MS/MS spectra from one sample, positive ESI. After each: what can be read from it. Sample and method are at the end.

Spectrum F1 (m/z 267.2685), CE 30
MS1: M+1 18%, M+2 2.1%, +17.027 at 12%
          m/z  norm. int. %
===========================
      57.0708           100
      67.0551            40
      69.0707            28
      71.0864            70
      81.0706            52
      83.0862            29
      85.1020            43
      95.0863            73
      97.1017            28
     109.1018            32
Composition C18H35O+; not identified further. Class: Fatty Acyls. (p = 1.00). Retention time: 2.3 min.
Fragment ions: 57.0708 C4H9+; 67.0551 C5H7+; 69.0707 C5H9+; 71.0864 C5H11+; 81.0706 C6H9+; 83.0862 C6H11+; 85.1020 C6H13+; 95.0863 C7H11+; 97.1017 C7H13+; 109.1018 C8H13+

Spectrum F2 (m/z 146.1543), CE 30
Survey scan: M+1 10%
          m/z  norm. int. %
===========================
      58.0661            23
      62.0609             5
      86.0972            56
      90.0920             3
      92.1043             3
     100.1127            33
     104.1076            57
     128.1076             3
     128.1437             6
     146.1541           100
Ion C8H20NO+, likely [M+H]+ of C8H19NO; structure open. Class: Organonitrogen compounds. (p = 0.90). Retention time: 1.7 min.
Fragment ions: 58.0661 C3H8N+ (C5H12O lost); 62.0609 C2H8NO+ (C6H12 lost); 86.0972 C5H12N+ (C3H8O lost); 90.0920 C4H12NO+ (C4H8 lost); 100.1127 C6H14N+ (C2H6O lost); 104.1076 C5H14NO+ (C3H6 lost); 128.1437 C8H18N+ (H2O lost); 146.1541 C8H20NO+ precursor
Possible structures for C8H19NO [M+H]+ (probability): 0.31 N-ethyl-N-propylpropan-1-amine oxide, CCC[N+]([O-])(CC)CCC; 0.06 CCCC[N+](C)([O-])CCC (in silico); 0.63 other

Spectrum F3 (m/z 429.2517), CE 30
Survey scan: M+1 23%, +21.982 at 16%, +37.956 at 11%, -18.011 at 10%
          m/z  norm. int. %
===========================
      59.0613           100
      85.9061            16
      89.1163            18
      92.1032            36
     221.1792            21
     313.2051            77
Unassigned. Retention time: 2.1 min.

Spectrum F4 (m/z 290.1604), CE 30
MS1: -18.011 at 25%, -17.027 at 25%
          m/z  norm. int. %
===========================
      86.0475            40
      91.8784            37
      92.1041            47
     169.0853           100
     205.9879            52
Unknown. Retention time: 2.3 min.

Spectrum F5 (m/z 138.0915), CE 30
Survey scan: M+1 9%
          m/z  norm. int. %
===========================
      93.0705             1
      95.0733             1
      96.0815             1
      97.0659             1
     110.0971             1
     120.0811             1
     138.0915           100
Composition C8H12NO+; not identified further. (p = 1.00). Retention time: 2.1 min.
Fragment ions: 93.0705 C7H9+ (CH3NO lost); 96.0815 C6H10N+ (C2H2O lost); 97.0659 C6H9O+ (C2H3N lost); 110.0971 C7H12N+ (CO lost); 120.0811 C8H10N+ (H2O lost); 138.0915 C8H12NO+ precursor

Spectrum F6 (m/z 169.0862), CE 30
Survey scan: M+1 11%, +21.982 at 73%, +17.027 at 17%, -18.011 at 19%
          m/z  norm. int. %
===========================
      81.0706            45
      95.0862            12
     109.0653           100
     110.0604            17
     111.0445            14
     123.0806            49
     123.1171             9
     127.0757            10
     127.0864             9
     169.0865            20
Composition C9H13O3+; not identified further. (p = 1.00). Retention time: 2.1 min.
Fragment ions: 81.0706 C6H9+ (C3H4O3 lost); 95.0862 C7H11+ (C2H2O3 lost); 109.0653 C7H9O+ (C2H4O2 lost); 111.0445 C6H7O2+ (C3H6O lost); 123.0806 C8H11O+ (CH2O2 lost); 127.0757 C7H11O2+ (C2H2O lost); 169.0865 C9H13O3+ precursor

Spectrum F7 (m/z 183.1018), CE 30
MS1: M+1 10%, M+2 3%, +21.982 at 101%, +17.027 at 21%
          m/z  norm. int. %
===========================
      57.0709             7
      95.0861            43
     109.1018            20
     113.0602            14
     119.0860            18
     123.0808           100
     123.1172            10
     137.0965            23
Ion C10H15O3+, likely [M+H]+ of C10H14O3; structure open. (p = 0.80). Retention time: 2.3 min.
Fragment ions: 57.0709 C4H9+; 95.0861 C7H11+ (C3H4O3 lost); 109.1018 C8H13+ (C2H2O3 lost); 113.0602 C6H9O2+ (C4H6O lost); 119.0860 C9H11+ (CH2O2 + H2O lost); 123.0808 C8H11O+ (C2H4O2 lost); 137.0965 C9H13O+ (CH2O2 lost)

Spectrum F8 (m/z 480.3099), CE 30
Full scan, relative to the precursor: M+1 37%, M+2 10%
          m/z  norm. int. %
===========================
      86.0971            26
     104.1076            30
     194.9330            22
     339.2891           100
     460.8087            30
LPE 18:1, C23H46NO7P, [M+H]+; lysophosphatidylethanolamine by its class-specific fragments. Retention time: 1.7 min.

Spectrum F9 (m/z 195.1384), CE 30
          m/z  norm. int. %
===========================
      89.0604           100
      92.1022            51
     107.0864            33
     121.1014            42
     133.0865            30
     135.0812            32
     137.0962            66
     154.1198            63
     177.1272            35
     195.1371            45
Ion C12H19O2+, likely [M+H]+ of C12H18O2; structure open. (p = 0.94). Retention time: 1.9 min.
Fragment ions: 107.0864 C8H11+ (C4H8O2 lost); 121.1014 C9H13+ (C3H6O2 lost); 135.0812 C9H11O+ (C3H8O lost); 137.0962 C9H13O+ (C3H6O lost); 195.1371 C12H19O2+ precursor
Possible structures for C12H18O2 [M+H]+ (probability): 0.10 C=C(C)C1CC=C(C)C(OC(C)=O)C1; 0.90 other

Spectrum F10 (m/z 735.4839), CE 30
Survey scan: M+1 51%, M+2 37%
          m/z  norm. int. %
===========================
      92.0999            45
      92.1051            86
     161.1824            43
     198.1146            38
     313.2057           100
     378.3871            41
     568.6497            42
Unassigned. Retention time: 2.0 min.

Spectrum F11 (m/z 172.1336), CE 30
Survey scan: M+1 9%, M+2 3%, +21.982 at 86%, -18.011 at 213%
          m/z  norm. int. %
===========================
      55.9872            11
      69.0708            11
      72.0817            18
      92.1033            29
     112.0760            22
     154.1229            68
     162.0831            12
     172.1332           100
Composition C9H18NO2+; not identified further. (p = 0.99). Retention time: 1.8 min.
Fragment ions: 69.0708 C5H9+; 72.0817 C4H10N+; 112.0760 C6H10NO+ (C3H8O lost); 154.1229 C9H16NO+ (H2O lost); 172.1332 C9H18NO2+ precursor

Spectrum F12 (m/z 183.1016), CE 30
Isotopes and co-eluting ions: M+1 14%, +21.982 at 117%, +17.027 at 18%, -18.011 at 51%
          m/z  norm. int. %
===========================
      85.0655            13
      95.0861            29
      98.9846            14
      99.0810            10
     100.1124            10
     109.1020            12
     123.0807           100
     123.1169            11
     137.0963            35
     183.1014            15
Composition C10H15O3+; not identified further. (p = 0.99). Retention time: 2.0 min.
Fragment ions: 85.0655 C5H9O+ (C5H6O2 lost); 95.0861 C7H11+ (C3H4O3 lost); 99.0810 C6H11O+ (C4H4O2 lost); 109.1020 C8H13+ (C2H2O3 lost); 123.0807 C8H11O+ (C2H4O2 lost); 137.0963 C9H13O+ (CH2O2 lost); 183.1014 C10H15O3+ precursor
Possible structures for C10H14O3 [M+H]+ (probability): 0.30 3-oxaspiro[5.5]undecane-2,4-dione, O=C1CC2(CCCCC2)CC(=O)O1; 0.10 Furfuryl pentanoate, CCCCC(=O)OCc1ccco1; 0.60 other

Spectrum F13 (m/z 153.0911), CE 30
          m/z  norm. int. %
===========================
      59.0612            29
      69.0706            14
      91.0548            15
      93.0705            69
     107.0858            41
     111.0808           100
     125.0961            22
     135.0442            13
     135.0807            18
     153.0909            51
Composition C9H13O2+; not identified further. (p = 1.00). Retention time: 2.0 min.
Fragment ions: 69.0706 C5H9+ (C4H4O2 lost); 91.0548 C7H7+ (C2H6O2 lost); 93.0705 C7H9+ (C2H4O2 lost); 107.0858 C8H11+ (CH2O2 lost); 111.0808 C7H11O+ (C2H2O lost); 125.0961 C8H13O+ (CO lost); 135.0807 C9H11O+ (H2O lost); 153.0909 C9H13O2+ precursor
Possible structures for C9H12O2 [M+H]+ (probability): 0.08 2-Propenyl 2,4-hexadienoate, C=CCOC(=O)C=CC=CC; 0.03 [(2Z,4Z)-hepta-2,4,6-trienyl] acetate, C=CC=CC=CCOC(C)=O; 0.89 other

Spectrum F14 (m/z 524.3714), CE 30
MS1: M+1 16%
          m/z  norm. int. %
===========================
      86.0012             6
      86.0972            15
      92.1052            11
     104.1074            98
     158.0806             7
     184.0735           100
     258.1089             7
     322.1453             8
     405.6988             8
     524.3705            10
Level 3: LPC 18:0 | C26H54NO7P | [M+H]+. Retention time: 1.9 min.
Fragment ions: 86.0972 C5H12N+; 104.1074 C5H14NO+; 184.0735 C5H15NO4P+; 524.3705 C26H55NO7P+ precursor

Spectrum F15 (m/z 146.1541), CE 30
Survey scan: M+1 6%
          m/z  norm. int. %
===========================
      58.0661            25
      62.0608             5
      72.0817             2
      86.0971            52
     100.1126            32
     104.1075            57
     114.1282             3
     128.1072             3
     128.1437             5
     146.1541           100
Ion C8H20NO+, likely [M+H]+ of C8H19NO; structure open. Class: Organonitrogen compounds. (p = 0.90). Retention time: 2.0 min.
Fragment ions: 58.0661 C3H8N+ (C5H12O lost); 62.0608 C2H8NO+ (C6H12 lost); 86.0971 C5H12N+ (C3H8O lost); 100.1126 C6H14N+ (C2H6O lost); 104.1075 C5H14NO+ (C3H6 lost); 114.1282 C7H16N+ (CH4O lost); 128.1437 C8H18N+ (H2O lost); 146.1541 C8H20NO+ precursor
Possible structures for C8H19NO [M+H]+ (probability): 0.31 N-ethyl-N-propylpropan-1-amine oxide, CCC[N+]([O-])(CC)CCC; 0.06 CCCC[N+](C)([O-])CCC (in silico); 0.63 other

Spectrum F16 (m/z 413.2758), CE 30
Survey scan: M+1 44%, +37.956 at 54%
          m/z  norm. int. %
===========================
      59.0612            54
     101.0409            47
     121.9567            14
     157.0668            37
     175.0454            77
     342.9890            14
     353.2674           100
Unassigned. Retention time: 2.0 min.

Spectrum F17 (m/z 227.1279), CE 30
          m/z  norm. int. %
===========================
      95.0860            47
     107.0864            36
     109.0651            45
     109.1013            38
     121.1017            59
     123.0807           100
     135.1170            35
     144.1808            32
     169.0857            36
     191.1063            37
Ion C12H19O4+, likely [M+H]+ of C12H18O4; structure open. (p = 0.96). Retention time: 2.0 min.
Fragment ions: 95.0860 C7H11+; 107.0864 C8H11+; 109.0651 C7H9O+; 109.1013 C8H13+; 121.1017 C9H13+; 123.0807 C8H11O+; 135.1170 C10H15+ (C2H4O4 lost)
Possible structures for C12H18O4 [M+H]+ (probability): 0.29 bis(prop-2-enyl) hexanedioate, C=CCOC(=O)CCCCC(=O)OCC=C; 0.04 [(2E,6E)-8-acetyloxyocta-2,6-dienyl] acetate, CC(=O)OCC=CCCC=CCOC(C)=O; 0.04 5-oxo-3,3-bis(2-oxopropyl)hexanal, CC(=O)CC(CC=O)(CC(C)=O)CC(C)=O; 0.03 bis(prop-2-enyl) 2-methylpentanedioate, C=CCOC(=O)CCC(C)C(=O)OCC=C; 0.60 other

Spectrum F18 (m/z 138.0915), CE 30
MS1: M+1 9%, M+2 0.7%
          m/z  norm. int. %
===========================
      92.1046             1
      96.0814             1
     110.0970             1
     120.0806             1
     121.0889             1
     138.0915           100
Composition C8H12NO+; not identified further. (p = 0.98). Retention time: 2.3 min.
Fragment ions: 96.0814 C6H10N+ (C2H2O lost); 110.0970 C7H12N+ (CO lost); 120.0806 C8H10N+ (H2O lost); 121.0889 C8H11N+•; 138.0915 C8H12NO+ precursor

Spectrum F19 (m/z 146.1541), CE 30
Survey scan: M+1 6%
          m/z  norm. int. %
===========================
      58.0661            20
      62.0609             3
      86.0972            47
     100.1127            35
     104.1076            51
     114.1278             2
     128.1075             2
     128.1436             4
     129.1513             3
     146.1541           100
Ion C8H20NO+, likely [M+H]+ of C8H19NO; structure open. Class: Organonitrogen compounds. (p = 0.90). Retention time: 2.2 min.
Fragment ions: 58.0661 C3H8N+ (C5H12O lost); 62.0609 C2H8NO+ (C6H12 lost); 86.0972 C5H12N+ (C3H8O lost); 100.1127 C6H14N+ (C2H6O lost); 104.1076 C5H14NO+ (C3H6 lost); 114.1278 C7H16N+ (CH4O lost); 128.1436 C8H18N+ (H2O lost); 146.1541 C8H20NO+ precursor
Possible structures for C8H19NO [M+H]+ (probability): 0.31 N-ethyl-N-propylpropan-1-amine oxide, CCC[N+]([O-])(CC)CCC; 0.06 CCCC[N+](C)([O-])CCC (in silico); 0.63 other

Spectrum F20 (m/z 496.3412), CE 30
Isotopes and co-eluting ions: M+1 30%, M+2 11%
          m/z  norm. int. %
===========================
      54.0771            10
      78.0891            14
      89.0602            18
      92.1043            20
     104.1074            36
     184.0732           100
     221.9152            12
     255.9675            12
Fragments are those of a lysophosphatidylcholine. Mass fits LPC 16:0, C24H50NO7P, as [M+H]+. Retention time: 1.7 min.
Fragment ions: 104.1074 C5H14NO+; 184.0732 C9H12O4+•

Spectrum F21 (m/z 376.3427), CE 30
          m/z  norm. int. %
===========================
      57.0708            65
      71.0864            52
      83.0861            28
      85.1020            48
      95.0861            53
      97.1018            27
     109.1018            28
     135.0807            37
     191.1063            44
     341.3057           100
Lipid MG 18:0 (C21H42O4, [M+NH4]+); chains and positions are not fixed. (p = 0.91). Retention time: 2.2 min.
Fragment ions: 57.0708 C4H9+; 71.0864 C5H11+; 83.0861 C6H11+; 85.1020 C6H13+; 95.0861 C7H11+; 97.1018 C7H13+; 109.1018 C8H13+; 135.0807 C9H11O+; 341.3057 C21H41O3+ (H2O + NH3 lost)

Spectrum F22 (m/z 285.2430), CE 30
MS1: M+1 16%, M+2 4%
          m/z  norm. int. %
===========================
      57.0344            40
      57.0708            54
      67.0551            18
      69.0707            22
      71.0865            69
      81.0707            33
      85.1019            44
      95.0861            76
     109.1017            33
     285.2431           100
Composition C17H33O3+; not identified further. Class: Glycerolipids. (p = 1.00). Retention time: 1.7 min.
Fragment ions: 57.0344 C3H5O+; 57.0708 C4H9+; 67.0551 C5H7+; 69.0707 C5H9+; 71.0865 C5H11+; 81.0707 C6H9+; 85.1019 C6H13+; 95.0861 C7H11+; 109.1017 C8H13+; 285.2431 C17H33O3+ precursor

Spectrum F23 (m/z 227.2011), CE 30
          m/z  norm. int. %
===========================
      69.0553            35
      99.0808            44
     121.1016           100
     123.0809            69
Composition C14H27O2+; not identified further. (p = 0.91). Retention time: 1.7 min.
Fragment ions: 99.0808 C6H11O+; 121.1016 C9H13+; 123.0809 C8H11O+

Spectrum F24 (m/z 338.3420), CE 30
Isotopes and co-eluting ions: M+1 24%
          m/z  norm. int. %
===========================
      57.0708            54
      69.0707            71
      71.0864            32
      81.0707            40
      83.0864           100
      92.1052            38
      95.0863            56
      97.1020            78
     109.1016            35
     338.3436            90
C22H43NO, [M+H]+: FA 22:1 amide or an isomer (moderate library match). The chain is known only by its carbons and double bonds. Belongs to fatty acid amide. Retention time: 2.4 min.
Fragment ions: 57.0708 C4H9+; 69.0707 C5H9+; 71.0864 C5H11+; 81.0707 C6H9+; 83.0864 C6H11+; 95.0863 C7H11+; 97.1020 C7H13+; 109.1016 C8H13+; 338.3436 C22H44NO+ precursor

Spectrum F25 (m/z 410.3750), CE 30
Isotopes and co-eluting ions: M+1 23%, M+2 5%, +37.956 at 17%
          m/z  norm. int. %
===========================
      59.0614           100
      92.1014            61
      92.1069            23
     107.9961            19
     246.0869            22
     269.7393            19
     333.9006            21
Unknown. Retention time: 1.7 min.

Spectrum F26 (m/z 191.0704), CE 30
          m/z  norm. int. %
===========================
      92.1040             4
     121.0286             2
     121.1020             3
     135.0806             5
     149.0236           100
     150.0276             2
Composition C11H11O3+; not identified further. (p = 0.99). Retention time: 2.0 min.
Fragment ions: 135.0806 C9H11O+ (C2O2 lost); 149.0236 C8H5O3+ (C3H6 lost)
Possible structures for C11H12O4 [M+H-H2O]+ (probability): 0.40 2-propoxycarbonylbenzoic acid, CCCOC(=O)c1ccccc1C(=O)O; 0.60 other

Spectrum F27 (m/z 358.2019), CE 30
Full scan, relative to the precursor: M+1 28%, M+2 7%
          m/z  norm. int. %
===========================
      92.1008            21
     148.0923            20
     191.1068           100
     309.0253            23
Composition C21H28NO4+; not identified further. (p = 0.92). Retention time: 1.8 min.
Fragment ions: 191.1068 C12H15O2+

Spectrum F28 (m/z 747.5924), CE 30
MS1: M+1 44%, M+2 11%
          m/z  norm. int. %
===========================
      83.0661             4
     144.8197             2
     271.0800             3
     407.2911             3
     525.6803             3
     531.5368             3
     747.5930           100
No confident match or formula. Retention time: 2.2 min.

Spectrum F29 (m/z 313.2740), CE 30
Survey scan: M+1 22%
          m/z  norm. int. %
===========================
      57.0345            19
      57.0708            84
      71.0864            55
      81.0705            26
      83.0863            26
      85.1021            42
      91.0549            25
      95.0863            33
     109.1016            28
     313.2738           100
Composition C19H37O3+; not identified further. May be an in-source fragment. (p = 1.00). Retention time: 2.3 min.
Fragment ions: 57.0345 C3H5O+; 57.0708 C4H9+; 71.0864 C5H11+; 81.0705 C6H9+; 83.0863 C6H11+; 85.1021 C6H13+; 91.0549 C7H7+; 95.0863 C7H11+; 109.1016 C8H13+; 313.2738 C19H37O3+ precursor

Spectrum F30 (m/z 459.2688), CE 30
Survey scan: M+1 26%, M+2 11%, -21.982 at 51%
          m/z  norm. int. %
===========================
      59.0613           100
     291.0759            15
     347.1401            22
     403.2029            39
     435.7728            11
Not annotated. Retention time: 2.1 min.

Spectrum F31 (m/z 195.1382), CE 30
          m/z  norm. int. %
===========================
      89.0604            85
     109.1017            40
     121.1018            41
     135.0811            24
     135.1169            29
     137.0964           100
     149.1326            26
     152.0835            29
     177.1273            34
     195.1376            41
Ion C12H19O2+, likely [M+H]+ of C12H18O2; structure open. (p = 0.99). Retention time: 2.2 min.
Fragment ions: 109.1017 C8H13+ (C4H6O2 lost); 121.1018 C9H13+ (C3H6O2 lost); 135.0811 C9H11O+ (C3H8O lost); 135.1169 C10H15+ (C2H4O2 lost); 137.0964 C9H13O+ (C3H6O lost); 149.1326 C11H17+ (CH2O2 lost); 152.0835 C9H12O2+•; 195.1376 C12H19O2+ precursor

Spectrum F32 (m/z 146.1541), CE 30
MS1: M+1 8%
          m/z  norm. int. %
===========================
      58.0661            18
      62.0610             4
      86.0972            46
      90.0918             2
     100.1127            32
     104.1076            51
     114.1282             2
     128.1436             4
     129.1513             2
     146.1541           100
Ion C8H20NO+, likely [M+H]+ of C8H19NO; structure open. Class: Organonitrogen compounds. (p = 0.90). Retention time: 2.3 min.
Fragment ions: 58.0661 C3H8N+ (C5H12O lost); 62.0610 C2H8NO+ (C6H12 lost); 86.0972 C5H12N+ (C3H8O lost); 90.0918 C4H12NO+ (C4H8 lost); 100.1127 C6H14N+ (C2H6O lost); 104.1076 C5H14NO+ (C3H6 lost); 114.1282 C7H16N+ (CH4O lost); 128.1436 C8H18N+ (H2O lost); 146.1541 C8H20NO+ precursor
Possible structures for C8H19NO [M+H]+ (probability): 0.31 N-ethyl-N-propylpropan-1-amine oxide, CCC[N+]([O-])(CC)CCC; 0.06 CCCC[N+](C)([O-])CCC (in silico); 0.63 other

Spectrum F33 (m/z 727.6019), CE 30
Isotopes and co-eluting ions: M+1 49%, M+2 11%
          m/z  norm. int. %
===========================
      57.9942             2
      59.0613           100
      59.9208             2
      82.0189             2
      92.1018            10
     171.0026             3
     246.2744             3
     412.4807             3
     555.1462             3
No annotation. Retention time: 1.9 min.

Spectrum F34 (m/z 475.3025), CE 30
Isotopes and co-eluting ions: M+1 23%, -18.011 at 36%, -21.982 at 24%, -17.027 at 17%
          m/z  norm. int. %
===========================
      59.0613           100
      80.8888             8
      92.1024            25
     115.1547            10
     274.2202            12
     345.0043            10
Unknown. Retention time: 1.9 min.

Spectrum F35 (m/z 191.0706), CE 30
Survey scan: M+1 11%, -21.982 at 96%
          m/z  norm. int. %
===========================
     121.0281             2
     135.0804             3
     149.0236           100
Composition C11H11O3+; not identified further. (p = 0.99). Retention time: 1.8 min.
Fragment ions: 149.0236 C8H5O3+ (C3H6 lost)
Possible structures for C11H12O4 [M+H-H2O]+ (probability): 0.40 2-propoxycarbonylbenzoic acid, CCCOC(=O)c1ccccc1C(=O)O; 0.60 other

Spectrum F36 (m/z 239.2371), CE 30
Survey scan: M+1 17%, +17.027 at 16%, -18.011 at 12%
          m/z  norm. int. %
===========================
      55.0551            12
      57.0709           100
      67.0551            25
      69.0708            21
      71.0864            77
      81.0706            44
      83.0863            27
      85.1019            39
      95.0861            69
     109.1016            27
Composition C16H31O+; not identified further. Class: Fatty Acyls. (p = 1.00). Retention time: 2.1 min.
Fragment ions: 55.0551 C4H7+; 57.0709 C4H9+; 67.0551 C5H7+; 69.0708 C5H9+; 71.0864 C5H11+; 81.0706 C6H9+; 83.0863 C6H11+; 85.1019 C6H13+; 95.0861 C7H11+; 109.1016 C8H13+

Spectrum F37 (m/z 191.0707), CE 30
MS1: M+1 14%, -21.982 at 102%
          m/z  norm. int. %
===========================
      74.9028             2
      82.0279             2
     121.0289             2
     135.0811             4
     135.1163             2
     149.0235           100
Composition C11H11O3+; not identified further. (p = 0.99). Retention time: 1.7 min.
Fragment ions: 149.0235 C8H5O3+ (C3H6 lost)
Possible structures for C11H12O4 [M+H-H2O]+ (probability): 0.40 2-propoxycarbonylbenzoic acid, CCCOC(=O)c1ccccc1C(=O)O; 0.60 other

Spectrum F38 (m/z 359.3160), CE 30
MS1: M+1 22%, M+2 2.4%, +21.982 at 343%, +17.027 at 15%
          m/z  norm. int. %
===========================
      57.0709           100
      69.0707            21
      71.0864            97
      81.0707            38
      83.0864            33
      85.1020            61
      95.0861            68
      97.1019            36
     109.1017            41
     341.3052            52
MG 18:0, C21H42O4, [M+H]+ (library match). Branching and the place of the chain on the backbone are not determined. Retention time: 2.2 min.
Fragment ions: 57.0709 C4H9+; 69.0707 C5H9+; 71.0864 C5H11+; 81.0707 C6H9+; 83.0864 C6H11+; 85.1020 C6H13+; 95.0861 C7H11+; 97.1019 C7H13+; 109.1017 C8H13+

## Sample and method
Organism: Homo sapiens
Mass spectrometer: Thermo Q Exactive Orbitrap
This injection: extract: methanol; method: positive ion mode, C18 reversed phase; strain: A375; material: melanoma cells; chromatography: Reversed phase; Phenomenex Kinetex C18 (30 x 2.1mm,1.7 um)
Data set: Ranolazine induced metabolic rewiring improves melanoma responses to targeted therapy and immunotherapy - lipidomics
